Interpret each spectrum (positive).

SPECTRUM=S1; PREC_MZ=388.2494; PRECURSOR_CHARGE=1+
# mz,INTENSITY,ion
81.0703,24,C6H9+
83.0858,10,C6H11+
93.0702,6,C7H9+
95.0858,9,C7H11+
98.0603,7,C5H8NO+
105.0700,12,C8H9+
107.0856,9,C8H11+
119.0854,25,C9H11+
133.1009,9,C10H13+
140.0343,15,C6H6NO3+
175.1481,100,C13H19+
202.0708,7,
370.2365,13,C23H32NO3+ (loss of H2O)
388.2488,16,precursor
Annotation: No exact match. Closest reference: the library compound, CC=CC1C=CC2CC(C)CCC2C1(C)C(=O)c1c(O)c(CO)n(C)c1O ([M+H]+ 374.2326), shifted by +14.0157 (+CH2). 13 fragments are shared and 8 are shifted. That gives C23H33NO4 ([M+H]+). The scaffold is a hypothesis. RT = 322 s

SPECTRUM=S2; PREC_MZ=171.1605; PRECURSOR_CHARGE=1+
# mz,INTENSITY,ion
59.0611,21,C2H7N2+
70.0656,15,C4H8N+
72.0449,32,
72.0814,35,C4H10N+ (loss of C4H9N3)
83.0860,17,C6H11+ (loss of C2H8N4)
85.0765,20,C4H9N2+ (loss of C4H10N2)
89.0713,48,
110.0714,15,
111.0917,49,C6H11N2+ (loss of C2H8N2)
113.1073,100,C6H13N2+ (loss of C2H6N2)
130.9664,14,
148.9769,54,
154.0973,14,
154.1338,63,C8H16N3+ (loss of NH3)
Annotation: Likely formula C8H18N4 ([M+H]+, ion C8H19N4+). Estimated probability 0.94. RT = 326 s

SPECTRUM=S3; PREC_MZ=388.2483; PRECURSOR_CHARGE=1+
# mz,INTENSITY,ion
81.0703,20,C6H9+
83.0859,11,C6H11+
93.0701,6,C7H9+
95.0858,9,C7H11+
98.0602,8,C5H8NO+
105.0699,12,C8H9+
107.0856,8,C8H11+
119.0855,22,C9H11+
133.1010,12,C10H13+
140.0340,15,C6H6NO3+
147.1169,6,C11H15+
175.1480,100,C13H19+
370.2379,14,C23H32NO3+ (loss of H2O)
388.2477,20,precursor
Annotation: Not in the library, but it fragments like a known compound (CC=CC1C=CC2CC(C)CCC2C1(C)C(=O)c1c(O)c(CO)n(C)c1O) offset by +14.0157 = +CH2. (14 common, 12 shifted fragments) Likely C23H33NO4, observed as [M+H]+. Reads as one more CH2 (methylated form or homolog). Treat the relationship as a lead only. RT = 327 s

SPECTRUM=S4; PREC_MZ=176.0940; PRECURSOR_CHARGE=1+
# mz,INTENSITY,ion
82.0529,50,
93.0449,8,C5H5N2+ (loss of C3H5N3)
94.0528,20,
95.0605,24,C5H7N2+ (loss of C3H3N3)
108.0682,11,
120.0558,6,C6H6N3+ (loss of C2H4N2)
134.0711,45,C7H8N3+ (loss of CH2N2)
135.0789,100,
136.0743,11,
149.0821,12,C7H9N4+ (loss of HCN)
150.9509,7,
161.0823,11,
168.9617,7,
176.0927,13,precursor
Annotation: Ion formula C8H10N5+; adduct and structure open. Estimated probability 0.99. RT = 328 s

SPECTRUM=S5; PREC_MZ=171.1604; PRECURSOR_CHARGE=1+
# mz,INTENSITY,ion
59.0611,22,C2H7N2+
72.0449,24,
72.0813,31,C4H10N+ (loss of C4H9N3)
83.0859,12,C6H11+ (loss of C2H8N4)
85.0764,17,C4H9N2+ (loss of C4H10N2)
89.0712,35,
110.0712,15,
111.0915,46,C6H11N2+ (loss of C2H8N2)
113.1072,100,C6H13N2+ (loss of C2H6N2)
128.1179,16,C6H14N3+ (loss of C2H5N)
148.9769,49,
154.0972,16,
154.1336,71,C8H16N3+ (loss of NH3)
171.1608,14,precursor
Annotation: Likely formula C8H18N4 ([M+H]+, ion C8H19N4+). Estimated probability 0.94. RT = 329 s

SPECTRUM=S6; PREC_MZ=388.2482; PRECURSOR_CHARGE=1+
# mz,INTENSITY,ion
81.0704,23,C6H9+
83.0859,9,
93.0703,8,C7H9+
95.0859,11,C7H11+
98.0603,7,C5H8NO+
105.0701,14,C8H9+
107.0857,8,C8H11+
119.0857,27,C9H11+
133.1014,13,C10H13+
140.0343,15,C6H6NO3+
147.1170,7,C11H15+
175.1483,100,C13H19+
370.2384,16,C23H32NO3+ (loss of H2O)
388.2488,24,precursor
Annotation: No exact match. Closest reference: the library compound, CC=CC1C=CC2CC(C)CCC2C1(C)C(=O)c1c(O)c(CO)n(C)c1O ([M+H]+ 374.2326), shifted by +14.0157 (+CH2). (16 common, 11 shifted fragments) So [M+H]+ of C23H33NO4. Reads as one more CH2 (methylated form or homolog). The link is tentative. RT = 329 s

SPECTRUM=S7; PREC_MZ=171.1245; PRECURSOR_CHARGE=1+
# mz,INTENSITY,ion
59.0611,18,C2H7N2+
72.0449,19,C3H6NO+ (loss of C4H9N3)
72.0815,29,C4H10N+ (loss of C3H5N3O)
85.0765,22,C4H9N2+ (loss of C3H6N2O)
89.0714,39,C3H9N2O+ (loss of C4H6N2)
110.0710,13,C5H8N3+ (loss of C2H7NO)
111.0918,43,C6H11N2+ (loss of CH4N2O)
113.1074,100,C6H13N2+ (loss of CH2N2O)
128.1180,14,C6H14N3+ (loss of HNCO)
130.9663,14,
148.9771,67,
154.0977,15,C7H12N3O+ (loss of NH3)
154.1339,68,
171.1254,24,precursor
Annotation: Ion formula C7H15N4O+; adduct and structure open. Estimated probability 0.95. RT = 331 s

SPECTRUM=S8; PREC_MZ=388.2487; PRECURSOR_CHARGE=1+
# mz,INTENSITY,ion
81.0704,24,C6H9+
83.0860,12,
93.0702,8,C7H9+
95.0858,12,C7H11+
98.0602,9,C5H8NO+
105.0701,16,C8H9+
107.0857,7,C8H11+
119.0855,27,C9H11+
133.1013,11,C10H13+
140.0343,15,C6H6NO3+
147.1168,7,C11H15+
175.1482,100,C13H19+
370.2384,16,C23H32NO3+ (loss of H2O)
388.2489,21,precursor
Annotation: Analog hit: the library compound | CC=CC1C=CC2CC(C)CCC2C1(C)C(=O)c1c(O)c(CO)n(C)c1O | [M+H]+ | delta +14.0157 | +CH2. (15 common, 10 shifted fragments) So [M+H]+ of C23H33NO4. Probably one more CH2 (methylated form or homolog); the site is not known. The link is tentative. RT = 332 s

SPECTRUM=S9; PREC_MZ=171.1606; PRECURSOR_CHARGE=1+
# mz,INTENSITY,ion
55.0550,12,C4H7+
59.0611,22,C2H7N2+
70.0658,15,C4H8N+
72.0451,22,
72.0814,31,C4H10N+ (loss of C4H9N3)
83.0861,16,C6H11+ (loss of C2H8N4)
85.0765,19,C4H9N2+ (loss of C4H10N2)
89.0713,38,
111.0917,47,C6H11N2+ (loss of C2H8N2)
113.1074,100,C6H13N2+ (loss of C2H6N2)
148.9771,56,
154.0975,13,
154.1339,76,C8H16N3+ (loss of NH3)
171.1611,13,precursor
Annotation: Likely formula C8H18N4 ([M+H]+, ion C8H19N4+). Estimated probability 0.94. RT = 332 s

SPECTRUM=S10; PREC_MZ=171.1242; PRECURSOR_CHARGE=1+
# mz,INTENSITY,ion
59.0611,23,C2H7N2+
72.0450,18,C3H6NO+ (loss of C4H9N3)
72.0814,33,C4H10N+ (loss of C3H5N3O)
83.0858,14,
85.0766,20,C4H9N2+ (loss of C3H6N2O)
89.0712,26,C3H9N2O+ (loss of C4H6N2)
110.0712,11,C5H8N3+ (loss of C2H7NO)
111.0917,42,C6H11N2+ (loss of CH4N2O)
113.1073,100,C6H13N2+ (loss of CH2N2O)
128.1183,12,C6H14N3+ (loss of HNCO)
148.9772,35,
154.0975,15,C7H12N3O+ (loss of NH3)
154.1337,74,
171.1257,22,precursor
Annotation: Ion formula C7H15N4O+; adduct and structure open. Estimated probability 0.95. RT = 333 s

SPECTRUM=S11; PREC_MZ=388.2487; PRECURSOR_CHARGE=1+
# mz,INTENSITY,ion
79.0546,7,C6H7+
81.0703,24,C6H9+
83.0859,10,C6H11+
93.0701,7,C7H9+
95.0856,12,C7H11+
98.0602,7,C5H8NO+
105.0696,17,C8H9+
107.0854,9,C8H11+
119.0855,25,C9H11+
133.1012,14,C10H13+
140.0340,14,C6H6NO3+
175.1479,100,C13H19+
370.2362,17,C23H32NO3+ (loss of H2O)
388.2473,18,precursor
Annotation: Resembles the [M+H]+ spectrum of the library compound (CC=CC1C=CC2CC(C)CCC2C1(C)C(=O)c1c(O)c(CO)n(C)c1O, m/z 374.2326); the precursor differs by +CH2. (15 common, 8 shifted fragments) That gives C23H33NO4 ([M+H]+). Reads as one more CH2 (methylated form or homolog). Treat the relationship as a lead only. RT = 334 s

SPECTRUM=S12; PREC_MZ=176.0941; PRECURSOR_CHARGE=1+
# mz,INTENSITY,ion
68.0499,8,C4H6N+
82.0529,55,
93.0448,12,C5H5N2+ (loss of C3H5N3)
94.0528,25,
95.0605,33,C5H7N2+ (loss of C3H3N3)
108.0681,14,
120.0553,10,C6H6N3+ (loss of C2H4N2)
134.0710,61,C7H8N3+ (loss of CH2N2)
135.0788,100,
136.0737,11,
149.0820,10,C7H9N4+ (loss of HCN)
150.9509,8,
161.0826,9,
176.0925,18,precursor
Annotation: Ion formula C8H10N5+; adduct and structure open. Estimated probability 0.99. RT = 335 s

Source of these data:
Acquired on: LTQ Orbitrap
Preparation in this study: Pure compounds analysed on an LTQ Orbitrap in positive ionisation mode.
Study design: A library of pure natural compounds isolated from plants by a company, run as standards for MS/MS spectral reference. No biological comparison is designed.
Run type: standard
Method: LTQ Orbitrap, positive mode
Material: pure plant-derived natural compound
Data set: MSMS-Chooser-[PF021361-STds]
